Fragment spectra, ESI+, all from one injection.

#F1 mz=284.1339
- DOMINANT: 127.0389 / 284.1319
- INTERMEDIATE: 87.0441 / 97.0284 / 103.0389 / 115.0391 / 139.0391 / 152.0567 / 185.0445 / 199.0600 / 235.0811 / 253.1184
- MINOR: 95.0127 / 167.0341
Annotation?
Ion C10H22NO8+, likely [M+NH4]+ of C10H18O8; structure open. Class: Organooxygen compounds. Confidence 0.96. Elutes at 73 s.
Structure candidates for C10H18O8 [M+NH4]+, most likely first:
0.16 COC(=O)C1(OC)CC(O)C(O)C(C(O)CO)O1 (in silico)
0.04 COC1(C(=O)O)CC(O)CC(C(O)C(O)CO)O1
0.80 something else
Peak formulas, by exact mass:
87.0441 = C4H7O2+
95.0127 = C5H3O2+
97.0284 = C5H5O2+
103.0389 = C4H7O3+
115.0391 = C5H7O3+
127.0389 = C6H7O3+
139.0391 = C7H7O3+
167.0341 = C8H7O4+
185.0445 = C8H9O5+ loss of C2H13NO3
199.0600 = C9H11O5+ loss of CH11NO3
235.0811 = C9H15O7+ loss of CH7NO
284.1319 = C10H22NO8+ precursor

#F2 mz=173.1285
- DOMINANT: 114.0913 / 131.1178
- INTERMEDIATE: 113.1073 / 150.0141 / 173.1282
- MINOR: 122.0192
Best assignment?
Composition C8H17N2O2+; not identified further. Class: Carboxylic acids and derivatives. Confidence 1.00. Elutes at 78 s.
Peak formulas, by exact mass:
113.1073 = C6H13N2+ loss of C2H4O2
114.0913 = C6H12NO+ loss of C2H5NO
131.1178 = C6H15N2O+ loss of C2H2O
173.1282 = C8H17N2O2+ precursor

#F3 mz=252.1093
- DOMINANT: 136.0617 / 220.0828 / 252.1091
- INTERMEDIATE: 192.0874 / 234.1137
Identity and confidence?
Ion C10H14N5O3+, likely [M+H]+ of C10H13N5O3; structure open. Confidence 0.76. Elutes at 87 s.
Structure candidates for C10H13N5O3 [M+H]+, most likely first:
0.20 Deoxyadenosine, Nc1ncnc2c1ncn2C1CC(O)C(CO)O1
0.11 cordycepin, Nc1ncnc2c1ncn2C1OC(CO)CC1O
0.05 5'-deoxyadenosine, CC1OC(n2cnc3c(N)ncnc32)C(O)C1O
0.05 Oxetanocin A, Nc1ncnc2c1ncn2C1OC(CO)C1CO
0.59 something else
Peak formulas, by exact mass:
136.0617 = C5H6N5+
192.0874 = C8H10N5O+ loss of C2H4O2
220.0828 = C9H10N5O2+ loss of CH4O
252.1091 = C10H14N5O3+ precursor

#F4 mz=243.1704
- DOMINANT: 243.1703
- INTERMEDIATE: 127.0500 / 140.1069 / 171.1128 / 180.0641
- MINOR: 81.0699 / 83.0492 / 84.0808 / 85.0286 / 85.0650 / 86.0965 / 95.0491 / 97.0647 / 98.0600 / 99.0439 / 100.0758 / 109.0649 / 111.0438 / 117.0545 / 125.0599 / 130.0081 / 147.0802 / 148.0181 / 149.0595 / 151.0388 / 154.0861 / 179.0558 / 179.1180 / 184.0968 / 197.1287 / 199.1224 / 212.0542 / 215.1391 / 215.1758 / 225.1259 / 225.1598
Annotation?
Composition C12H23N2O3+; not identified further. Confidence 0.98. Elutes at 90 s.
Peak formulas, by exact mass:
81.0699 = C6H9+
83.0492 = C5H7O+
84.0808 = C5H10N+
85.0286 = C4H5O2+
85.0650 = C5H9O+
86.0965 = C5H12N+
95.0491 = C6H7O+
97.0647 = C6H9O+
98.0600 = C5H8NO+
99.0439 = C5H7O2+
100.0758 = C5H10NO+
109.0649 = C7H9O+
111.0438 = C6H7O2+
117.0545 = C5H9O3+
125.0599 = C7H9O2+
127.0500 = C5H7N2O2+
140.1069 = C8H14NO+
147.0802 = C10H11O+ loss of C2H12N2O2
154.0861 = C8H12NO2+ loss of C4H11NO
171.1128 = C8H15N2O2+ loss of C4H8O
179.1180 = C10H15N2O+ loss of C2H8O2
184.0968 = C9H14NO3+ loss of C3H9N
197.1287 = C10H17N2O2+ loss of C2H6O
215.1391 = C10H19N2O3+ loss of C2H4
215.1758 = C11H23N2O2+ loss of CO
225.1598 = C12H21N2O2+ loss of H2O
243.1703 = C12H23N2O3+ precursor

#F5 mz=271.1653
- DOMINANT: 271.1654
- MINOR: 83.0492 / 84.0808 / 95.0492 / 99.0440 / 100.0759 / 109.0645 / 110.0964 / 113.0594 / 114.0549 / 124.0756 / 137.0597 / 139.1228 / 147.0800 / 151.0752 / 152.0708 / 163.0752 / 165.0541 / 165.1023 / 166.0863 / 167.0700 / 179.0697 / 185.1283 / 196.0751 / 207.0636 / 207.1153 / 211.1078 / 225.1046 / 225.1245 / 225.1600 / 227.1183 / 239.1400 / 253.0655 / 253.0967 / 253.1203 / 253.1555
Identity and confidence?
Ion C13H23N2O4+, likely [M+H]+ of C13H22N2O4; structure open. Confidence 0.80. Elutes at 113 s.
Peak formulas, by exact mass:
83.0492 = C5H7O+
84.0808 = C5H10N+
95.0492 = C6H7O+
99.0440 = C5H7O2+
100.0759 = C5H10NO+
109.0645 = C7H9O+
110.0964 = C7H12N+
113.0594 = C6H9O2+
114.0549 = C5H8NO2+
124.0756 = C7H10NO+
137.0597 = C8H9O2+
139.1228 = C8H15N2+
147.0800 = C10H11O+
151.0752 = C9H11O2+
152.0708 = C8H10NO2+
163.0752 = C10H11O2+
165.1023 = C9H13N2O+
166.0863 = C9H12NO2+
167.0700 = C9H11O3+
179.0697 = C10H11O3+ loss of C3H12N2O
185.1283 = C9H17N2O2+ loss of C4H6O2
211.1078 = C10H15N2O3+ loss of C3H8O
225.1600 = C12H21N2O2+ loss of CH2O2
253.1555 = C13H21N2O3+ loss of H2O
271.1654 = C13H23N2O4+ precursor

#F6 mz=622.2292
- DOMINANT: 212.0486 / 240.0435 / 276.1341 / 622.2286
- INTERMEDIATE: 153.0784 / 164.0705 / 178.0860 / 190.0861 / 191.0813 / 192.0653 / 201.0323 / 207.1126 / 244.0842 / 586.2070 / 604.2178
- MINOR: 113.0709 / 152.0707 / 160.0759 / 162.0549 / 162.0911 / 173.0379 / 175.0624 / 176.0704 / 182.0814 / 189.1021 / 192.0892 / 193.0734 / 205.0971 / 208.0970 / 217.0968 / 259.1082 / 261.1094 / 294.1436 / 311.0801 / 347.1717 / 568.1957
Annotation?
Ion C30H36F3N3O6P+; neutral C30H35F3N3O6P, RDBE 14; structure open. Elutes at 121 s.
Peak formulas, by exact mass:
113.0709 = C5H9N2O+
152.0707 = C8H10NO2+
162.0549 = C9H8NO2+
162.0911 = C10H12NO+
164.0705 = C9H10NO2+
176.0704 = C10H10NO2+
178.0860 = C10H12NO2+
190.0861 = C11H12NO2+
192.0653 = C10H10NO3+
193.0734 = C6H14N2O3P+
207.1126 = C11H15N2O2+
244.0842 = C9H15N3O3P+
568.1957 = C30H30F3N3O3P+ loss of 3 H2O
586.2070 = C30H32F3N3O4P+ loss of 2 H2O
604.2178 = C30H34F3N3O5P+ loss of H2O
622.2286 = C30H36F3N3O6P+ precursor

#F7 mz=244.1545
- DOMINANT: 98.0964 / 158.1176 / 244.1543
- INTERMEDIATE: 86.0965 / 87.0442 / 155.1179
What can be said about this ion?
Composition C12H22NO4+; not identified further. Confidence 0.98. Elutes at 125 s.
Peak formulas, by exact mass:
86.0965 = C5H12N+
87.0442 = C4H7O2+
98.0964 = C6H12N+
158.1176 = C8H16NO2+ loss of C4H6O2
244.1543 = C12H22NO4+ precursor

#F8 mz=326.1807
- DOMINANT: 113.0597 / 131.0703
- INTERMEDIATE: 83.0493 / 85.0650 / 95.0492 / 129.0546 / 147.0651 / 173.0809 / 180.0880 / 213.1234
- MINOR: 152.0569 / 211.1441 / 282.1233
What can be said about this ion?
Ion C13H28NO8+, likely [M+NH4]+ of C13H24O8; structure open. Confidence 0.99. Elutes at 130 s.
Peak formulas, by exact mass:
83.0493 = C5H7O+
85.0650 = C5H9O+
95.0492 = C6H7O+
113.0597 = C6H9O2+
129.0546 = C6H9O3+
131.0703 = C6H11O3+
147.0651 = C6H11O4+
173.0809 = C8H13O4+

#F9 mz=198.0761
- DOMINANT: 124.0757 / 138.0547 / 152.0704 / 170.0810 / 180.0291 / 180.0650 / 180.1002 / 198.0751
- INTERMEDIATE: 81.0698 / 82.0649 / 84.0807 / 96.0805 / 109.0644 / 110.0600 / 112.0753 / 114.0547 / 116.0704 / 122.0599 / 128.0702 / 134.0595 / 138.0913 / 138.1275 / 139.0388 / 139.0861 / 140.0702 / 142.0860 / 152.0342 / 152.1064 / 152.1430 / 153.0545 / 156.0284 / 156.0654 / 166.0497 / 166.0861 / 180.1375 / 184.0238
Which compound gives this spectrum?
Composition C9H12NO4+; not identified further. Confidence 1.00. Elutes at 133 s.
Peak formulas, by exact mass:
81.0698 = C6H9+
82.0649 = C5H8N+
84.0807 = C5H10N+
96.0805 = C6H10N+
109.0644 = C7H9O+ loss of C2H3NO3
110.0600 = C6H8NO+ loss of C3H4O3
112.0753 = C6H10NO+ loss of C3H2O3
114.0547 = C5H8NO2+ loss of C4H4O2
116.0704 = C5H10NO2+ loss of C4H2O2
122.0599 = C7H8NO+ loss of C2H4O3
124.0757 = C7H10NO+ loss of C2H2O3
128.0702 = C6H10NO2+ loss of C3H2O2
134.0595 = C8H8NO+ loss of CH2O2 + H2O
138.0547 = C7H8NO2+ loss of C2H4O2
139.0388 = C7H7O3+ loss of C2H5NO
140.0702 = C7H10NO2+ loss of C2H2O2
142.0860 = C7H12NO2+ loss of C2O2
152.0342 = C7H6NO3+ loss of C2H6O
152.0704 = C8H10NO2+ loss of CH2O2
153.0545 = C8H9O3+ loss of CH3NO
156.0284 = C6H6NO4+ loss of C3H6
156.0654 = C7H10NO3+ loss of C2H2O
166.0497 = C8H8NO3+ loss of CH4O
170.0810 = C8H12NO3+ loss of CO
180.0650 = C9H10NO3+ loss of H2O
198.0751 = C9H12NO4+ precursor

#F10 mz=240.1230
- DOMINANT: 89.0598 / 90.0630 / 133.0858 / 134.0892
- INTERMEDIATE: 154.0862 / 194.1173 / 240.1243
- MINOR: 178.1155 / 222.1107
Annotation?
Ion C12H18NO4+, likely [M+H]+ of C12H17NO4; structure open. Confidence 0.93. Elutes at 141 s.
Peak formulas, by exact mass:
89.0598 = C4H9O2+
133.0858 = C6H13O3+
154.0862 = C8H12NO2+ loss of C4H6O2
194.1173 = C11H16NO2+ loss of CH2O2
240.1243 = C12H18NO4+ precursor

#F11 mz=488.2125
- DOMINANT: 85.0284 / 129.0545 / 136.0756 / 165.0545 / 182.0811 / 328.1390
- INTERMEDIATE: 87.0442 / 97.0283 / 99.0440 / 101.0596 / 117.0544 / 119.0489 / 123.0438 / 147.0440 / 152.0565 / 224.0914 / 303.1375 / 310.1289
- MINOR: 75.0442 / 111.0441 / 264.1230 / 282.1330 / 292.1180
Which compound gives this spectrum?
Composition C22H34NO11+; not identified further. Class: Carboxylic acids and derivatives. Confidence 0.99. Elutes at 142 s.
Peak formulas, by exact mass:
75.0442 = C3H7O2+
85.0284 = C4H5O2+
87.0442 = C4H7O2+
97.0283 = C5H5O2+
99.0440 = C5H7O2+
101.0596 = C5H9O2+
111.0441 = C6H7O2+
117.0544 = C5H9O3+
119.0489 = C8H7O+
123.0438 = C7H7O2+
129.0545 = C6H9O3+
136.0756 = C8H10NO+
147.0440 = C9H7O2+
165.0545 = C9H9O3+
182.0811 = C9H12NO3+
224.0914 = C11H14NO4+
264.1230 = C14H18NO4+
282.1330 = C14H20NO5+
292.1180 = C15H18NO5+
310.1289 = C15H20NO6+
328.1390 = C15H22NO7+

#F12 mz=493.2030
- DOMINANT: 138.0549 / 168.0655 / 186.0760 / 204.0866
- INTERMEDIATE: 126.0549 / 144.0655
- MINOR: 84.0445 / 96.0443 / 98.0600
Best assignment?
Composition C20H33N2O12+; not identified further. Class: Organooxygen compounds. Confidence 1.00. Elutes at 155 s.
Peak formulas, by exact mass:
84.0445 = C4H6NO+
96.0443 = C5H6NO+
98.0600 = C5H8NO+
126.0549 = C6H8NO2+
138.0549 = C7H8NO2+
144.0655 = C6H10NO3+
168.0655 = C8H10NO3+
186.0760 = C8H12NO4+
204.0866 = C8H14NO5+

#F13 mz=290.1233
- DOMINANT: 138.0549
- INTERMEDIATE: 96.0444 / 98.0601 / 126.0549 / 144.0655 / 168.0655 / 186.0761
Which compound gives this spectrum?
Composition C12H20NO7+; not identified further. Class: Organooxygen compounds. Confidence 1.00. Elutes at 156 s.
Structure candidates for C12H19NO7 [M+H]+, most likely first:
0.13 C=C(C)C(=O)OC1OC(CO)C(O)C(O)C1NC(C)=O
0.04 CC(=O)N(C(=O)C1CC1)C1C(O)OC(CO)C(O)C1O (in silico)
0.03 C=C(C)C(=O)OCC1OC(O)C(NC(C)=O)C(O)C1O
0.80 something else
Peak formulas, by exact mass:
96.0444 = C5H6NO+
98.0601 = C5H8NO+
126.0549 = C6H8NO2+
138.0549 = C7H8NO2+
144.0655 = C6H10NO3+
168.0655 = C8H10NO3+
186.0761 = C8H12NO4+

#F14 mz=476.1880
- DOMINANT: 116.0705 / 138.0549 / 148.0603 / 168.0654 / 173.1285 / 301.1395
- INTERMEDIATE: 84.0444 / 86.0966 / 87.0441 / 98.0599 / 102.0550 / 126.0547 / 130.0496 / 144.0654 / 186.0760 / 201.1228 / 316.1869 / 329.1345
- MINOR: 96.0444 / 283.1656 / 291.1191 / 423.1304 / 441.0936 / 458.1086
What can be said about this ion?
Tentative: (anNAM)-Ae (C19H29N3O11, [M+H]+), CC(=O)NC1C2OCC(O2)C(O)C1OC(C)C(=O)NC(C)C(=O)NC(CCC(=O)O)C(=O)O, or a close isomer. Compound class: Organic acids and derivatives > Carboxylic acids and derivatives. Elutes at 160 s.
Peak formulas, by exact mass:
98.0599 = C5H8NO+
102.0550 = C4H8NO2+
116.0705 = C5H10NO2+
126.0547 = C6H8NO2+
130.0496 = C5H8NO3+
138.0549 = C7H8NO2+
144.0654 = C6H10NO3+
148.0603 = C5H10NO4+
168.0654 = C8H10NO3+
186.0760 = C8H12NO4+
301.1395 = C13H21N2O6+
329.1345 = C14H21N2O7+

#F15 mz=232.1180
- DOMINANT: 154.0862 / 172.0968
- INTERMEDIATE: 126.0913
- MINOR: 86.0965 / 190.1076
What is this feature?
Ion C10H18NO5+, likely [M+H]+ of C10H17NO5; structure open. Class: Carboxylic acids and derivatives. Confidence 0.90. Elutes at 160 s.
Peak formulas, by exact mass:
86.0965 = C5H12N+
126.0913 = C7H12NO+
154.0862 = C8H12NO2+ loss of C2H6O3
172.0968 = C8H14NO3+ loss of C2H4O2
190.1076 = C8H16NO4+ loss of C2H2O

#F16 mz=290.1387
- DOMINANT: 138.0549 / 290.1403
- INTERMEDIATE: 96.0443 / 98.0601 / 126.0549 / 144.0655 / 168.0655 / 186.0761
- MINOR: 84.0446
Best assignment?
Composition C16H20NO4+; not identified further. Confidence 0.97. Elutes at 161 s.
Peak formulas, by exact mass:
84.0446 = C4H6NO+
96.0443 = C5H6NO+
98.0601 = C5H8NO+
126.0549 = C6H8NO2+
138.0549 = C7H8NO2+
144.0655 = C6H10NO3+
168.0655 = C8H10NO3+
186.0761 = C8H12NO4+
290.1403 = C16H20NO4+ precursor

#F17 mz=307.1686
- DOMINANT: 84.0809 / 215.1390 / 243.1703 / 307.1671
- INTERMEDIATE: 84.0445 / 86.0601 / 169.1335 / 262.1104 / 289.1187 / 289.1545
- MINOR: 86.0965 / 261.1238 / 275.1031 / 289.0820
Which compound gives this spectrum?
Best formula C13H26N2O4S as [M+H]+; not identified further. Elutes at 163 s.
Peak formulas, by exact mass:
84.0445 = C4H6NO+
84.0809 = C5H10N+
86.0601 = C4H8NO+
86.0965 = C5H12N+
169.1335 = C9H17N2O+
215.1390 = C10H19N2O3+ loss of C3H8OS
243.1703 = C12H23N2O3+ loss of CH4OS
262.1104 = C11H20NO4S+ loss of C2H7N
307.1671 = C13H27N2O4S+ precursor

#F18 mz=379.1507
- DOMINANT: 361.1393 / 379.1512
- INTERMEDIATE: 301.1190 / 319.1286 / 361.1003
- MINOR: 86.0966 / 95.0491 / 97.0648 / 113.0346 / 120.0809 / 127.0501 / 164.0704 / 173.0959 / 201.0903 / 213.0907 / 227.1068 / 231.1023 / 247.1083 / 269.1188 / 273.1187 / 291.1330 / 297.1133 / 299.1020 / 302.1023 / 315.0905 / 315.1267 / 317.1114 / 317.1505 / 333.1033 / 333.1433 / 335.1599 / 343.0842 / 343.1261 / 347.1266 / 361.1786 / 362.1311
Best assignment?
Composition C18H23N2O7+; not identified further. Confidence 0.92. Elutes at 167 s.
Peak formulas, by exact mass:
86.0966 = C5H12N+
95.0491 = C6H7O+
97.0648 = C6H9O+
113.0346 = C4H5N2O2+
120.0809 = C8H10N+
127.0501 = C5H7N2O2+
164.0704 = C9H10NO2+
173.0959 = C12H13O+
201.0903 = C13H13O2+
213.0907 = C14H13O2+
227.1068 = C15H15O2+
231.1023 = C14H15O3+
247.1083 = C13H15N2O3+
291.1330 = C15H19N2O4+ loss of C3H4O3
299.1020 = C16H15N2O4+ loss of C2H8O3
301.1190 = C16H17N2O4+ loss of C2H6O3
302.1023 = C16H16NO5+ loss of C2H7NO2
319.1286 = C16H19N2O5+ loss of C2H4O2
335.1599 = C17H23N2O5+ loss of CO2
361.1393 = C18H21N2O6+ loss of H2O
379.1512 = C18H23N2O7+ precursor

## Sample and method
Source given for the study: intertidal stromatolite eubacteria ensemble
Acquired on: Q Exactive
Run details: site: S10; material: pool water (dissolved organic matter); setting: stromatolite barrage pool; extract: methanol (100%); method: C18 reverse phase, positive ESI, Q Exactive
Project: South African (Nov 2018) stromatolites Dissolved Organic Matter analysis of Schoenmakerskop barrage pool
